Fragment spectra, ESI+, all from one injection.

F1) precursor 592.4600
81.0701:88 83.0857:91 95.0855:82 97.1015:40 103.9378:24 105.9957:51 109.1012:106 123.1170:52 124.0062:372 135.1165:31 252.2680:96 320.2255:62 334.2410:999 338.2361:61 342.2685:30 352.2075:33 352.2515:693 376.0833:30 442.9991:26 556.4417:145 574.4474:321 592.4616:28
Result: C32H66NO6S+; most likely C32H65NO6S as [M+H]+. No structure assigned. Likely class: Fatty Acyls. RT = 9.0 min.
Possible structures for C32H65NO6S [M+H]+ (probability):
19% CC(C)CCCCCCCCCCCC(O)C(CS(=O)(=O)O)NC(=O)C(O)CCCCCCCCCCC(C)C
3% CCCCCCCCCCCCCCC(O)C(CS(=O)(=O)O)NC(=O)C(O)CCCCCCCCCCCCC
78% none of these

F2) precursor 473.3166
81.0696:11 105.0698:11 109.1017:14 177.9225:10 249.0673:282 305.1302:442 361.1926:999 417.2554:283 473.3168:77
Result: C29H46O3P+; most likely C29H45O3P as [M+H]+. No structure assigned. Likely class: Benzene and substituted derivatives. RT = 9.1 min.
Possible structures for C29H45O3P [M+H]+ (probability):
25% CC(C)(C)c1ccc(OP(C)(=O)Oc2ccc(C(C)(C)C)cc2C(C)(C)C)c(C(C)(C)C)c1
14% bis(2,4-ditert-butylphenyl) methyl phosphite, COP(Oc1ccc(C(C)(C)C)cc1C(C)(C)C)Oc1ccc(C(C)(C)C)cc1C(C)(C)C
11% Cc1cc(C(C)(C)C)c(OP(O)Oc2ccc(C(C)(C)C)cc2C(C)(C)C)c(C(C)(C)C)c1
50% none of these

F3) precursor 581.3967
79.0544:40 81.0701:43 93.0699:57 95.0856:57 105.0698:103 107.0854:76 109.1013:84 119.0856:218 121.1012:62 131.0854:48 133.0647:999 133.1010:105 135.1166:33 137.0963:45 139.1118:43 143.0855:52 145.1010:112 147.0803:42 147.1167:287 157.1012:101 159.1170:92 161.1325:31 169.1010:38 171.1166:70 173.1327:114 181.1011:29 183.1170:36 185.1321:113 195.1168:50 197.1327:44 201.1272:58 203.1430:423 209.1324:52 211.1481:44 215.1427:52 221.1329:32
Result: Ion formula C40H53O3+; adduct and structure open. Likely class: Prenol lipids. RT = 9.1 min

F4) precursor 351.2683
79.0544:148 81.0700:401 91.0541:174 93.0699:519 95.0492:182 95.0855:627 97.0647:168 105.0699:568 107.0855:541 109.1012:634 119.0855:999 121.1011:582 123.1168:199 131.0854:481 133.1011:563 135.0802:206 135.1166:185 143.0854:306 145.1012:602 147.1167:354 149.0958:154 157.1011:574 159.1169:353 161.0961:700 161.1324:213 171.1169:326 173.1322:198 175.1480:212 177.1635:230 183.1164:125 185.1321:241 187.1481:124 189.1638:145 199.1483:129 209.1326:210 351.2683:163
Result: Ion formula C25H35O+; adduct and structure open. Likely class: Prenol lipids. RT = 9.1 min

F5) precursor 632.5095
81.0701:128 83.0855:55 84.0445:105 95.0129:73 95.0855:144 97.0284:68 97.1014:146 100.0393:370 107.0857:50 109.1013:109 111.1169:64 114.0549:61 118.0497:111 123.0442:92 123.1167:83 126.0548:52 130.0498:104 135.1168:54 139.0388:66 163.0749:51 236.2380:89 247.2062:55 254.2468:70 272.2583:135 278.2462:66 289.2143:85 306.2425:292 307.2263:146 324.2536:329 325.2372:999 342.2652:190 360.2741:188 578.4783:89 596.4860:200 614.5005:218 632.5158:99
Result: C35H70NO8+; most likely C35H69NO8 as [M+H]+. No structure assigned. RT = 9.2 min

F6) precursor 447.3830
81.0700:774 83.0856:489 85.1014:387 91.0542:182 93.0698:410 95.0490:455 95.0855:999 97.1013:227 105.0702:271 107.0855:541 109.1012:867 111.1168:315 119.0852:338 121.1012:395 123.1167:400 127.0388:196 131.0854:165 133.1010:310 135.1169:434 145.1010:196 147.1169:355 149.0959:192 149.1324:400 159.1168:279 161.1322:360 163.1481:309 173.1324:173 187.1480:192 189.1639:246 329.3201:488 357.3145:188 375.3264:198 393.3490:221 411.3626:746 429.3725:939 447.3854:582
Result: Ion formula C29H51O3+; adduct and structure open. RT = 9.2 min

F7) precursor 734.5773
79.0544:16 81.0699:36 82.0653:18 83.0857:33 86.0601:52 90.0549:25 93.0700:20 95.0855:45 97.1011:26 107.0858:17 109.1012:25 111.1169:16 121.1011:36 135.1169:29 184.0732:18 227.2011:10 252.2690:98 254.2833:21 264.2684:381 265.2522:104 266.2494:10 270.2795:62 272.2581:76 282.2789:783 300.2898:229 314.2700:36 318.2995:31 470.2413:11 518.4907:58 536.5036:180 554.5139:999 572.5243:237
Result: C40H80NO10+; most likely C40H79NO10 as [M+H]+. No structure assigned. Likely class: Sphingolipids. RT = 9.3 min

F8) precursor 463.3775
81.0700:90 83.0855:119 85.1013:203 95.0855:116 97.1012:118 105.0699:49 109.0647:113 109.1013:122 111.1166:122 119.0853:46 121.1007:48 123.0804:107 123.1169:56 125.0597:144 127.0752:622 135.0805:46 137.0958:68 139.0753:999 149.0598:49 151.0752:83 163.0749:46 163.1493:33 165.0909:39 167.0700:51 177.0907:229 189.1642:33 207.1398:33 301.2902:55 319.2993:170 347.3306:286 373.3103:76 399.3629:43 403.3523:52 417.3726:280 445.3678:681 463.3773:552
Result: Ion formula C29H51O4+; adduct and structure open. RT = 9.3 min

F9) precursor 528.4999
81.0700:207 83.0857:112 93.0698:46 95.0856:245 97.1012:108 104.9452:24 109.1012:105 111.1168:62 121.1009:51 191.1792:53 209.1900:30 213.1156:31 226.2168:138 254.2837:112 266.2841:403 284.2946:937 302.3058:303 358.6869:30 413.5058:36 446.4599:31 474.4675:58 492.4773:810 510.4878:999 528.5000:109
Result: C32H66NO4+; most likely C32H65NO4 as [M+H]+. No structure assigned. Likely class: Sphingolipids. RT = 9.5 min

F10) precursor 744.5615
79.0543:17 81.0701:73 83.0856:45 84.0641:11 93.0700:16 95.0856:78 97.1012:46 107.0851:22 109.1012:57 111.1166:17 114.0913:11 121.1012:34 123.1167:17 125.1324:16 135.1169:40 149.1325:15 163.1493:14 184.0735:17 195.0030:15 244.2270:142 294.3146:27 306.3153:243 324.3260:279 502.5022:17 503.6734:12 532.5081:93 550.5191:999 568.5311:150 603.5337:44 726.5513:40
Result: C41H78NO10+; most likely C41H77NO10 as [M+H]+. No structure assigned. Likely class: Sphingolipids. RT = 9.5 min.
Possible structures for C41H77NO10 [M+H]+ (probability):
50% CCCCCCCCCCCCC(O)C(=O)NC(COC1OC(C(=O)O)C(O)C(O)C1O)C(O)CCCCCCCCCC1CC1CCCCCC
50% none of these

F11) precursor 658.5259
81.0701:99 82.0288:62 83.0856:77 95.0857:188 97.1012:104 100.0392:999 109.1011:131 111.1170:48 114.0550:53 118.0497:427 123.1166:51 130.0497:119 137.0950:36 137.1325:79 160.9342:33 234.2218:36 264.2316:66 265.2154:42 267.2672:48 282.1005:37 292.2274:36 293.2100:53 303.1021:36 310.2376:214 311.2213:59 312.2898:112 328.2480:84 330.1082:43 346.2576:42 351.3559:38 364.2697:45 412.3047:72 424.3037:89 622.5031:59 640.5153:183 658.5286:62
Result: C37H72NO8+; most likely C37H71NO8 as [M+H]+. No structure assigned. RT = 9.6 min

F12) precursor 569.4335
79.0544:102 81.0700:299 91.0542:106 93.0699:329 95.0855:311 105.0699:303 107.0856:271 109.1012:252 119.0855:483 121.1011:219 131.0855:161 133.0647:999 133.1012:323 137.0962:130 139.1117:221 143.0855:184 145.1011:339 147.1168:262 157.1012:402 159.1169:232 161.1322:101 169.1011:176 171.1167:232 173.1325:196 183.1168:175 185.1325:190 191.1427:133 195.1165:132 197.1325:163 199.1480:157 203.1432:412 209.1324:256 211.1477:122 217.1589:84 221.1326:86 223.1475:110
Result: Best ion formula, uncertain: C40H57O2+. RT = 9.7 min

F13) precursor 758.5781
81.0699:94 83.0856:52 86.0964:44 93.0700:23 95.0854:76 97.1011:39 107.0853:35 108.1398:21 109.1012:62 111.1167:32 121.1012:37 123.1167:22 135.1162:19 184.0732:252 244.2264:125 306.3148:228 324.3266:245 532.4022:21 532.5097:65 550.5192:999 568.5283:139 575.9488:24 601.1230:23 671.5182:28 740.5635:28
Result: Level 4: C42H79NO10 | [M+H]+. RT = 9.7 min

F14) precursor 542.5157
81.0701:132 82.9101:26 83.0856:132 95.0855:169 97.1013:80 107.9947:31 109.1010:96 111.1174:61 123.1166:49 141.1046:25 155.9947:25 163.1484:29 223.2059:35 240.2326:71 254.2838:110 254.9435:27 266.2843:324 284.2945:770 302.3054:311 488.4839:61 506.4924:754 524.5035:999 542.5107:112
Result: C33H68NO4+; most likely C33H67NO4 as [M+H]+. No structure assigned. Likely class: Sphingolipids. RT = 9.8 min

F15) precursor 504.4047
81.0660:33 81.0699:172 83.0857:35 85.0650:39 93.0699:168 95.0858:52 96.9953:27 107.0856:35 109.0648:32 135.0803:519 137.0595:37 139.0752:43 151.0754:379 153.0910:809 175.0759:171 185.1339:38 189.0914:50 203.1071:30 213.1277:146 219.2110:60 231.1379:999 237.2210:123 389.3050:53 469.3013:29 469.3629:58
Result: Ion formula C31H54NO4+; adduct and structure open. RT = 9.9 min

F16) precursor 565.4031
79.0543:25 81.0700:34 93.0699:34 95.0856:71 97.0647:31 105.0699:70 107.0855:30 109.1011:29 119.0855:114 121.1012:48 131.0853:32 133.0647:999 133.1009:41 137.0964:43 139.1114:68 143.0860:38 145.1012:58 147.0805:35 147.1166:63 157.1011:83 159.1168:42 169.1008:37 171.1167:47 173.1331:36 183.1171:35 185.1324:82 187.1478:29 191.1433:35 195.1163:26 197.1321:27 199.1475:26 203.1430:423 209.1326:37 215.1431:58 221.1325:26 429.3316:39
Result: Putatively Canthaxanthin (Euglenanone) (C40H52O2, [M+H]+): CC(C=CC=C(C)C=CC1=C(C)C(=O)CCC1(C)C)=CC=CC=C(C)C=CC=C(C)C=CC1=C(C)C(=O)CCC1(C)C. Class: Prenol lipids. RT = 10.0 min

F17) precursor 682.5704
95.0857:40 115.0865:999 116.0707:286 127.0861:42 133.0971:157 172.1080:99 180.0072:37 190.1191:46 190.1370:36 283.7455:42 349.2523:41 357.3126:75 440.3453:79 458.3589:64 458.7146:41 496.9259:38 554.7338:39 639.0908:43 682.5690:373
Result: C39H76N3O6+; most likely C39H75N3O6 as [M+H]+. No structure assigned. Likely class: Carboxylic acids and derivatives. RT = 10.1 min.
Possible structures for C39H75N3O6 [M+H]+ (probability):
21% CC(C)CCCCCCCCCCCC(=O)OC(CCCCCCCCCCCC(C)C)CC(=O)NCC(=O)NC(CCCN)C(=O)O (in silico)
79% none of these

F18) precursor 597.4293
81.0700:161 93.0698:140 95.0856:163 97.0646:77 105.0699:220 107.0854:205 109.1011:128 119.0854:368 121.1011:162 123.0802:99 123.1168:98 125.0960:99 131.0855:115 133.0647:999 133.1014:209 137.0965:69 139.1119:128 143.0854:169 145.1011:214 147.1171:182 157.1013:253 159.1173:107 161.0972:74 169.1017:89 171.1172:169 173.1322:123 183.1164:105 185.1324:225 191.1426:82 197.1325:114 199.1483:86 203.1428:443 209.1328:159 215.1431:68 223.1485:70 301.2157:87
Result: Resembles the [M+H]+ spectrum of Zeaxanthin (CC(C=CC=C(C)C=CC1=C(C)CC(O)CC1(C)C)=CC=CC=C(C)C=CC=C(C)C=CC1=C(C)CC(O)CC1(C)C, m/z 569.4353); the precursor differs by +CO. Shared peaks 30, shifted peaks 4. Formula C41H56O3, [M+H]+. The scaffold is a hypothesis. RT = 10.1 min

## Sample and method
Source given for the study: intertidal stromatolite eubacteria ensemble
Acquired on: Q Exactive
Preparation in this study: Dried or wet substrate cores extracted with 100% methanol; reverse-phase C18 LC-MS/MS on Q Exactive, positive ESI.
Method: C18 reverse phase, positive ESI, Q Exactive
Core depth: top
Extract: methanol (100%)
Time: day 2
Material: stromatolite substrate core
Setting: Middle of pool
Data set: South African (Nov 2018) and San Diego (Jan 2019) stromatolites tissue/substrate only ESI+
